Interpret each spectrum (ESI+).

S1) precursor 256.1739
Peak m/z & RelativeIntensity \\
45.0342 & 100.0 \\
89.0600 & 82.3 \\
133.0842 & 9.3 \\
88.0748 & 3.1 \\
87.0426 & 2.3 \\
Likely formula C10H22O6 ([M+NH4]+, ion C10H26NO6+). Estimated probability 0.95. RT 1.1 min.
Possible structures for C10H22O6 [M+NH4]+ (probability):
pentaethylene glycol, OCCOCCOCCOCCOCCO, p=0.16
other, p=0.84
Peak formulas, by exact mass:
m/z 45.0342 C2H5O+
m/z 89.0600 C4H9O2+

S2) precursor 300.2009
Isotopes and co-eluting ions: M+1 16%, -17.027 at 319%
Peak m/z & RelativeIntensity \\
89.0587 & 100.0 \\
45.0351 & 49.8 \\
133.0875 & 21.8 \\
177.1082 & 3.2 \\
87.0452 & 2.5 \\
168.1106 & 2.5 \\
The ion is C12H30NO7+. Estimated probability 0.91. RT 1.1 min.
Peak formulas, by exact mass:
m/z 89.0587 C4H9O2+

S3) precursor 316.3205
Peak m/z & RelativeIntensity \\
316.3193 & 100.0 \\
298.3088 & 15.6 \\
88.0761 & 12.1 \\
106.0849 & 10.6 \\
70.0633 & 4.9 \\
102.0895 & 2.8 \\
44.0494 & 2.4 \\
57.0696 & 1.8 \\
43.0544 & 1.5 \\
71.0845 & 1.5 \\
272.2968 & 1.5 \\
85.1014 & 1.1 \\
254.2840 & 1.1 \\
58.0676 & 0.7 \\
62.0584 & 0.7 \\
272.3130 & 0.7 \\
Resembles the [M+H]+ spectrum of Lauryldiethanolamine (CCCCCCCCCCCCN(CCO)CCO, m/z 274.2741); the precursor differs by +C3H6. (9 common, 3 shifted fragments) Ion C19H42NO2+, neutral C19H41NO2. The formula is firmer than the structure. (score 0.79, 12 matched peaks). RT 1.2 min.
Peak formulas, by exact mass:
m/z 57.0696 C4H9+
m/z 71.0845 C5H11+
m/z 85.1014 C6H13+
m/z 88.0761 C4H10NO+
m/z 106.0849 C4H12NO2+
m/z 254.2840 C17H36N+ (loss of C2H6O2)
m/z 298.3088 C19H40NO+ (loss of H2O)
m/z 316.3193 C19H42NO2+ precursor

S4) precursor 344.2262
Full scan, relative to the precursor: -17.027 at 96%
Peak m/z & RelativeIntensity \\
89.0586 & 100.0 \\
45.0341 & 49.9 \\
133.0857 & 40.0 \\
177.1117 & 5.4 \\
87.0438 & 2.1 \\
[M+NH4]+ of C14H30O8: heptaethylene glycol, OCCOCCOCCOCCOCCOCCOCCO. Estimated probability 0.96. RT 1.2 min.
Possible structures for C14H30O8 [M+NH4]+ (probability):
heptaethylene glycol, OCCOCCOCCOCCOCCOCCOCCO, p=0.96
other, p=0.04
Peak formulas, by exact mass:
m/z 45.0341 C2H5O+
m/z 89.0586 C4H9O2+ from *CCOCCO
m/z 133.0857 C6H13O3+ from *CCOCCOCCO
m/z 177.1117 C8H17O4+ from *CCOCCOCCOCCO

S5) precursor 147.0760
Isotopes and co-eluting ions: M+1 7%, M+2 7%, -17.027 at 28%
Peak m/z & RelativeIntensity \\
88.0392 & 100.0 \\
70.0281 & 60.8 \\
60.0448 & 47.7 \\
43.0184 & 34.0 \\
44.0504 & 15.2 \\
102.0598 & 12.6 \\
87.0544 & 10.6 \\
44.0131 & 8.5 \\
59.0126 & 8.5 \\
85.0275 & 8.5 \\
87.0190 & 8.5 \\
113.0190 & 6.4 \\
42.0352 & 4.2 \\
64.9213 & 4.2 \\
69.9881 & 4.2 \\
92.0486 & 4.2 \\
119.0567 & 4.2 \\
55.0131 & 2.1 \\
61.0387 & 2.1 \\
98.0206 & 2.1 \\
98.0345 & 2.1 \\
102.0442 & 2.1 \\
Likely formula C5H10N2O3 ([M+H]+, ion C5H11N2O3+). Estimated probability 0.98. RT 1.4 min.
Peak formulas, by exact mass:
m/z 43.0184 C2H3O+
m/z 44.0131 CH2NO+
m/z 44.0504 C2H6N+
m/z 59.0126 C2H3O2+ (loss of C3H8N2O)
m/z 60.0448 C2H6NO+ (loss of C3H5NO2)
m/z 70.0281 C3H4NO+ (loss of C2H7NO2)
m/z 85.0275 C4H5O2+ (loss of CH6N2O)
m/z 87.0190 C2H3N2O2+ (loss of C3H8O)
m/z 87.0544 C3H7N2O+ (loss of C2H4O2)
m/z 88.0392 C3H6NO2+ (loss of C2H5NO)

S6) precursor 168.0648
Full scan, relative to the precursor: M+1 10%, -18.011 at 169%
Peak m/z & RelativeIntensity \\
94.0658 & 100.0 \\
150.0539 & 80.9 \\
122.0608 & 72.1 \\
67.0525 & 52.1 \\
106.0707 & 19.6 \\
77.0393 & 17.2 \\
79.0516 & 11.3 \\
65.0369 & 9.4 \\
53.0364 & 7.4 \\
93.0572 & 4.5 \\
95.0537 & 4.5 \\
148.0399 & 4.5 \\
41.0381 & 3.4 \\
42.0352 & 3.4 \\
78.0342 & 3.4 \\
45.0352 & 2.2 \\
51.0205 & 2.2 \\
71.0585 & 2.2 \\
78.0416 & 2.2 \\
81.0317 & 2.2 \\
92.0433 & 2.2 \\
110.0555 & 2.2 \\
Likely formula C8H9NO3 ([M+H]+, ion C8H10NO3+). Estimated probability 0.93. RT 1.5 min.
Possible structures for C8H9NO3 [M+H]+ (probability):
Pyridoxal, Cc1ncc(CO)c(C=O)c1O, p=0.12
other, p=0.88
Peak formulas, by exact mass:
m/z 77.0393 C6H5+ (loss of C2H5NO3)
m/z 94.0658 C6H8N+ (loss of C2H2O3)
m/z 122.0608 C7H8NO+ (loss of CH2O2)
m/z 150.0539 C8H8NO2+ (loss of H2O)

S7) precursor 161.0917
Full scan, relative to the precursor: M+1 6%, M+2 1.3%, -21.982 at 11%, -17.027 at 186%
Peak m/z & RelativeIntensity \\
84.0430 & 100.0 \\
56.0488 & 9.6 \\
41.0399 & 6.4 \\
Likely formula C6H12N2O3 ([M+H]+, ion C6H13N2O3+). Estimated probability 0.95. RT 1.6 min.
Possible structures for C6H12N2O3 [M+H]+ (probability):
Methyl 2,5-diamino-5-oxopentanoate, COC(=O)C(N)CCC(N)=O, p=0.12
other, p=0.88
Peak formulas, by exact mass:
m/z 56.0488 C3H6N+
m/z 84.0430 C4H6NO+ (loss of C2H7NO2)

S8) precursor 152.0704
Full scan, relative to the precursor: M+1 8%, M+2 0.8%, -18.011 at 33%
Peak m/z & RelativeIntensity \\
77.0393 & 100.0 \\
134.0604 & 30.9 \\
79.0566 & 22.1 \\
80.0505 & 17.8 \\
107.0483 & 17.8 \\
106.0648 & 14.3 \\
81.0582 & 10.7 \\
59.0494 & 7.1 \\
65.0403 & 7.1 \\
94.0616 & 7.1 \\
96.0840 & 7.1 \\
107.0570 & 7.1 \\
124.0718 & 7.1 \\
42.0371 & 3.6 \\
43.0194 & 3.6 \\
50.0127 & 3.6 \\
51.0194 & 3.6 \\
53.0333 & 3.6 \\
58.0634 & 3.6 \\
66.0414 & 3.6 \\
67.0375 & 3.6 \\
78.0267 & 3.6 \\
Likely formula C8H9NO2 ([M+H]+, ion C8H10NO2+). Estimated probability 0.93. RT 1.7 min.
Possible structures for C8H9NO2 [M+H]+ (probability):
4-Hydroxyphenylacetamide, NC(=O)Cc1ccc(O)cc1, p=0.15
other, p=0.85
Peak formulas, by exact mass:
m/z 59.0494 C3H7O+ (loss of C5H3NO)
m/z 77.0393 C6H5+ (loss of C2H5NO2)
m/z 80.0505 C5H6N+ (loss of C3H4O2)
m/z 106.0648 C7H8N+ (loss of CH2O2)
m/z 107.0483 C7H7O+ (loss of CH3NO)
m/z 134.0604 C8H8NO+ (loss of H2O)

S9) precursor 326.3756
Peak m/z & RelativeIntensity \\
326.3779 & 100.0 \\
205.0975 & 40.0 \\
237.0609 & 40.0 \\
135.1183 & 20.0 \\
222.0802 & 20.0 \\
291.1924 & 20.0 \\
Not annotated. RT 1.8 min.

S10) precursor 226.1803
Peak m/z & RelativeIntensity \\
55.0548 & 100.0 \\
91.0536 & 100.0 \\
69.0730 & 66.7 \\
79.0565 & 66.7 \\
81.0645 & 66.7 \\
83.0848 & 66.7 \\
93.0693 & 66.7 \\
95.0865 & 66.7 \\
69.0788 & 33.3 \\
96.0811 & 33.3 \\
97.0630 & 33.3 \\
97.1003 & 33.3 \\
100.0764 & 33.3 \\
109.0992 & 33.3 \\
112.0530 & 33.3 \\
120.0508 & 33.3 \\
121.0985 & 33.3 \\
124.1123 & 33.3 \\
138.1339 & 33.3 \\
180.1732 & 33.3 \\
The ion is C13H24NO2+. Estimated probability 0.91. RT 1.9 min.
Peak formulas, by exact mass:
m/z 55.0548 C4H7+
m/z 83.0848 C6H11+
m/z 91.0536 C7H7+
m/z 93.0693 C7H9+
m/z 95.0865 C7H11+
m/z 96.0811 C6H10N+
m/z 97.1003 C7H13+
m/z 100.0764 C5H10NO+
m/z 124.1123 C8H14N+
m/z 180.1732 C12H22N+ (loss of CH2O2)

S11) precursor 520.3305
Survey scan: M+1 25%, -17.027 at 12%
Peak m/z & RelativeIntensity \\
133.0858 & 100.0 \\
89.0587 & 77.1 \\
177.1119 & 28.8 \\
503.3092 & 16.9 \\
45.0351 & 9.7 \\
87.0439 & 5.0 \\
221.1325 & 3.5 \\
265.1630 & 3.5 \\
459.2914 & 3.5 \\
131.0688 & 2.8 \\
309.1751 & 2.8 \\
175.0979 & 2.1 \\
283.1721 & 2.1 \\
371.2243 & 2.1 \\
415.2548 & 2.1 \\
Tentative: undecaethylene glycol (C22H46O12, [M+NH4]+), OCCOCCOCCOCCOCCOCCOCCOCCOCCOCCOCCO, or a close isomer. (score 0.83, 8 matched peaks). RT 1.9 min.
Peak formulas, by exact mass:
m/z 87.0439 C4H7O2+
m/z 89.0587 C4H9O2+
m/z 131.0688 C6H11O3+
m/z 133.0858 C6H13O3+
m/z 177.1119 C8H17O4+
m/z 503.3092 C22H47O12+ (loss of NH3)

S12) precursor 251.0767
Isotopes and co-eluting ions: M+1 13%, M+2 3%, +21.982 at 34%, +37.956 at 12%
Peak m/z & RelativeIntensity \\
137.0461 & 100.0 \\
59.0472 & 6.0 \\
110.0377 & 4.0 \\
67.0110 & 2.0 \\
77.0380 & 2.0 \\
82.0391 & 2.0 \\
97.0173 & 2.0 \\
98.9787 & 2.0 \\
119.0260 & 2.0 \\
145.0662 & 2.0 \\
Likely formula C10H10N4O4 ([M+H]+, ion C10H11N4O4+). Estimated probability 0.98. RT 2.2 min.
Possible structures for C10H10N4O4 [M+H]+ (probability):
O=c1[nH]cnc2c1ncn2C1OC(CO)=CC1O, p=0.07
O=c1[nH]cnc2c1ncn2C1C=C(O)C(CO)O1 (in silico), p=0.04
other, p=0.89
Peak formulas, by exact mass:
m/z 137.0461 C5H5N4O+

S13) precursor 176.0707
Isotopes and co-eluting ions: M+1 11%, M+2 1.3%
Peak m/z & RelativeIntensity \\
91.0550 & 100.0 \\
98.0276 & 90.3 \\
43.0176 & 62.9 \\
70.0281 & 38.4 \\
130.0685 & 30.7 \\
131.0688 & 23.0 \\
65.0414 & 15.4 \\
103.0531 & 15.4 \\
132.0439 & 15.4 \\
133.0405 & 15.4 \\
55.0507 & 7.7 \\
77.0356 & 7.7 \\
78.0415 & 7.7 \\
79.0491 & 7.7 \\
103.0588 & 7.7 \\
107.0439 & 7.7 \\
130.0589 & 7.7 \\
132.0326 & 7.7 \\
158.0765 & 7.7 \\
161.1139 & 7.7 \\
The ion is C10H10NO2+. May be an in-source fragment. Estimated probability 1.00. RT 2.2 min.
Peak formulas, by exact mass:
m/z 43.0176 C2H3O+
m/z 70.0281 C3H4NO+
m/z 91.0550 C7H7+ (loss of C3H3NO2)
m/z 103.0531 C8H7+ (loss of C2H3NO2)
m/z 132.0439 C8H6NO+ (loss of C2H4O)

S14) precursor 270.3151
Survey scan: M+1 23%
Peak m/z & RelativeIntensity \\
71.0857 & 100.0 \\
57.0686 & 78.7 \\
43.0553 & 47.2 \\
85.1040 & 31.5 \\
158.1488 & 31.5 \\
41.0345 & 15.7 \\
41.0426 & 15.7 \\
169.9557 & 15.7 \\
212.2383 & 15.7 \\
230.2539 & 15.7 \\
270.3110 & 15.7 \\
The ion is C18H40N+. Estimated probability 1.00. RT 2.3 min.
Peak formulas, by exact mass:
m/z 43.0553 C3H7+
m/z 57.0686 C4H9+
m/z 71.0857 C5H11+
m/z 212.2383 C14H30N+ (loss of C4H10)

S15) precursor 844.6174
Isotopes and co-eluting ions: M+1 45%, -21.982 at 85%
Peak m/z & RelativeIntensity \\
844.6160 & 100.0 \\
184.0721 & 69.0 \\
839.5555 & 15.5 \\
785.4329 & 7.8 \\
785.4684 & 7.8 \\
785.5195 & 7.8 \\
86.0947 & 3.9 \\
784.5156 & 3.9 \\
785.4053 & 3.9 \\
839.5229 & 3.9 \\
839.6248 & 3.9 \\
[M+H]+ of PC O-42:8, C50H86NO7P (rule-based lipid annotation). Only the total of carbons and double bonds is known. RT 2.3 min.
Peak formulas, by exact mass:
m/z 184.0721 C5H15NO4P+
m/z 844.6160 C50H87NO7P+ precursor

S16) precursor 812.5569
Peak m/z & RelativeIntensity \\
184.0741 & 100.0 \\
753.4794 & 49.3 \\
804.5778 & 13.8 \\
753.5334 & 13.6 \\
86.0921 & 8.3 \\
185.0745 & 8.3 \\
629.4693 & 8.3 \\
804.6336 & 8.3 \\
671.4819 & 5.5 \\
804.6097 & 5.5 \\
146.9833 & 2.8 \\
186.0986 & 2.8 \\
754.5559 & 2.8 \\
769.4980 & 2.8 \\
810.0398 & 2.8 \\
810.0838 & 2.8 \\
The ion is C46H80NNaO7P+. This ion alone may not settle the call. Estimated probability 0.97. RT 2.3 min.
Peak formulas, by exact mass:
m/z 753.4794 C43H71NaO7P+ (loss of C3H9N)

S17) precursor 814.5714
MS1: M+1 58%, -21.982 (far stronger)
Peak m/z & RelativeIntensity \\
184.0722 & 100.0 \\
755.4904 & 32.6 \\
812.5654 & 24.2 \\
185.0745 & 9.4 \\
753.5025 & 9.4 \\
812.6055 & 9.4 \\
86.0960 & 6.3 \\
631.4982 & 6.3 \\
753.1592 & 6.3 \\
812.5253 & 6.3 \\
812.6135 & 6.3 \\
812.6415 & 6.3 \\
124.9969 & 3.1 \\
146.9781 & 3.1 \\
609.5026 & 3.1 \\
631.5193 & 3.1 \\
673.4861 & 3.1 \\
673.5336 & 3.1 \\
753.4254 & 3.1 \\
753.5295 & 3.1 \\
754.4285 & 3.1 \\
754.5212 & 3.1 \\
The ion is C46H82NNaO7P+. This ion alone may not settle the call. Estimated probability 0.96. RT 2.3 min.
Peak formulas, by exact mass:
m/z 86.0960 C5H12N+

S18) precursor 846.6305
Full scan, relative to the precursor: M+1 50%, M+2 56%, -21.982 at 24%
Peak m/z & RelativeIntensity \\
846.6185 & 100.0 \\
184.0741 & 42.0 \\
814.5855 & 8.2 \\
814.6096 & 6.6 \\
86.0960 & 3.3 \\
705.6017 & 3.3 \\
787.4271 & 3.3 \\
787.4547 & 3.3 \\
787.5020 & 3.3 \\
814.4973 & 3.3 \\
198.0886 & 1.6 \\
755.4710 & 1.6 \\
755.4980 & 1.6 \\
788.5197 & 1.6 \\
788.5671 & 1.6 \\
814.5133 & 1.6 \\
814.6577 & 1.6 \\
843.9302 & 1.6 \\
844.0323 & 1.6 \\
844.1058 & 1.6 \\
ether phosphatidylcholine; PC O-42:7; C50H88NO7P; [M+H]+. RT 2.3 min.
Peak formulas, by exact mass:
m/z 86.0960 C5H12N+
m/z 814.6096 C49H85NO6P+ (loss of CH4O)

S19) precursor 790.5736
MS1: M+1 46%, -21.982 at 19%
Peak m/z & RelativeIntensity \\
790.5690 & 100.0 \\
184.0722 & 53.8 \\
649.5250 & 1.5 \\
The ion is C44H82NNaO7P+. Class: Glycerophospholipids. This ion alone may not settle the call. Estimated probability 0.97. RT 2.3 min.

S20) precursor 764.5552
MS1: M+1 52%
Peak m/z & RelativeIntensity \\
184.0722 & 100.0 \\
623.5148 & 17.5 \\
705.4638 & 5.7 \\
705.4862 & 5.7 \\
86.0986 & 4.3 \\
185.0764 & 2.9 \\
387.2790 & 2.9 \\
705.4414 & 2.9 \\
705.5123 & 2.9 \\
Lipid PC O-36:6 (C44H78NO7P, [M+H]+); chains and positions are not fixed. Estimated probability 1.00. RT 2.3 min.
Peak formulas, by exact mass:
m/z 184.0722 C5H15NO4P+
m/z 623.5148 C38H72O4P+
m/z 705.4862 C41H70O7P+ (loss of C3H9N)

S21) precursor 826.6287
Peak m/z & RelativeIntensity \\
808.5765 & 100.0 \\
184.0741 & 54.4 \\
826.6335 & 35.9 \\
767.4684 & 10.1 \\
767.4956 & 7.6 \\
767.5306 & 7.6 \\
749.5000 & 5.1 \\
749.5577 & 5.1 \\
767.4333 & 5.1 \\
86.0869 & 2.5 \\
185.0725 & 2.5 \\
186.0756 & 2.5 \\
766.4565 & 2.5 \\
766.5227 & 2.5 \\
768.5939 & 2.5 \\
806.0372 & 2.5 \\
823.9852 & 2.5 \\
Formula only (level 4): ion C47H89NO8P+; adduct uncertain. RT 2.4 min.

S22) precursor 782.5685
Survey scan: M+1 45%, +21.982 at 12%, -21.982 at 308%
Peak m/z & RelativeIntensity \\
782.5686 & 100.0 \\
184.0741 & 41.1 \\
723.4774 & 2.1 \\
The ion is C42H82NNaO8P+. Class: Glycerophospholipids. Estimated probability 0.92. RT 2.4 min.

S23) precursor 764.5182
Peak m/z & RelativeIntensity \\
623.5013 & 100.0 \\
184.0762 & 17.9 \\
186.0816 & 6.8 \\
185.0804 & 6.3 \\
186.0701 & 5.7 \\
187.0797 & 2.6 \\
The ion is C43H75NO8P+. Estimated probability 0.98. RT 2.4 min.
Peak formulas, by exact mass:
m/z 184.0762 C12H10NO+
m/z 623.5013 C41H67O4+

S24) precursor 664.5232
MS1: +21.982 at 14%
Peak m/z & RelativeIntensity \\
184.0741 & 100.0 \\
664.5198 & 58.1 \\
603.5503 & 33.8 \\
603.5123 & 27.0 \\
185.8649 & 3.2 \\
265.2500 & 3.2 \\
Lipid: PC O-28:0 (C36H74NO7P, [M+H]+). Sum composition; the individual chains are not resolved. RT 2.5 min.
Peak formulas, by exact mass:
m/z 603.5123 C35H72O5P+ (loss of CH3NO2)
m/z 664.5198 C36H75NO7P+ precursor

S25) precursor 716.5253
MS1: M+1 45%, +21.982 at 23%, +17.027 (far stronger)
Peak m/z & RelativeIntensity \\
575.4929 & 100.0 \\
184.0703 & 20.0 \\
The ion is C39H75NO8P+. Class: Glycerophospholipids. Estimated probability 0.95. RT 2.5 min.

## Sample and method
Organism or sample type: Homo sapiens
MS platform: ABI Sciex 6600 TripleTOF
Study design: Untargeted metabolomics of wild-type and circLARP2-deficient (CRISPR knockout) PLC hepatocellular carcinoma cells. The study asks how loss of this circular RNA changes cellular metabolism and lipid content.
Run details: genotype: circLARP2 knockout; material: Cultured cells; strain: PLC/PRF/5 (PLC) hepatocellular carcinoma cell line; chromatography: HILIC; ACQUITY UPLC BEH Amide (100 x 2.1mm,1.7um)
Data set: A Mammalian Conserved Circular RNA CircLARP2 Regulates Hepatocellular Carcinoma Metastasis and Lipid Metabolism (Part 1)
